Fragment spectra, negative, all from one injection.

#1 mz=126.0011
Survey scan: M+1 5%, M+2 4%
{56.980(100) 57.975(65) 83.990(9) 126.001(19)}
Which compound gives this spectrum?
Likely formula C5H5NOS ([M-H]-, ion C5H4NOS-). Retention time: 0.7 min. CE 57.
Possible structures for C5H5NOS [M-H]- (probability): 2-sulfanyl-1H-pyridin-4-one, O=c1cc[nH]c(S)c1 (0.11); 2-Acetylthiazole, CC(=O)c1nccs1 (0.04); other (0.85)

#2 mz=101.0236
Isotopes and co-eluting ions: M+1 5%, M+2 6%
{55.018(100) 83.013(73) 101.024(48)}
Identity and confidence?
Ion formula C4H5O3-; adduct and structure open. Retention time: 0.7 min. CE 57.

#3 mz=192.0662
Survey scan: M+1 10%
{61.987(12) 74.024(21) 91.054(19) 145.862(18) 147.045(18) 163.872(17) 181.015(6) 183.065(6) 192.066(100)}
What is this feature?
Peaks explained: 147.045 C9H7O2-, 91.054 C7H7-, 74.024 C2H4NO2-. Ion formula C10H10NO3-; adduct and structure open. Class: Carboxylic acids and derivatives. Retention time: 0.7 min. CE 57.

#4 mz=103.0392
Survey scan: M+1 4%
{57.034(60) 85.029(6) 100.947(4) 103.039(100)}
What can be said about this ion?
Ion formula C4H7O3-; adduct and structure open. Retention time: 0.8 min. CE 57.

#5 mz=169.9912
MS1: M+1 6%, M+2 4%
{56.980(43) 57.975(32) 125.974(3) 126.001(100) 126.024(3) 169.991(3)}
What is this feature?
Likely formula C6H5NO3S ([M-H]-, ion C6H4NO3S-). Retention time: 0.7 min. CE 57.
Possible structures for C6H5NO3S [M-H]- (probability): 2-acetyl-1,3-thiazole-4-carboxylic acid, CC(=O)c1nc(C(=O)O)cs1 (0.23); 5-acetyl-1,3-thiazole-2-carboxylic acid, CC(=O)c1cnc(C(=O)O)s1 (0.04); 2-acetyl-1,3-thiazole-5-carboxylic acid, CC(=O)c1ncc(C(=O)O)s1 (0.03); other (0.70)

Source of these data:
MS platform: Thermo Q Exactive HF hybrid Orbitrap
Preparation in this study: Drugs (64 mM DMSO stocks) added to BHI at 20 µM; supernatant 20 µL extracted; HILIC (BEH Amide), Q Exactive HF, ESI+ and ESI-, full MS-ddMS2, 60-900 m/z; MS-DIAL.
This injection: medium: Brain Heart Infusion; dose: 20 µM; material: bacterial growth medium; treatment: Palonosetronhydrochloride; run type: medium control
Study: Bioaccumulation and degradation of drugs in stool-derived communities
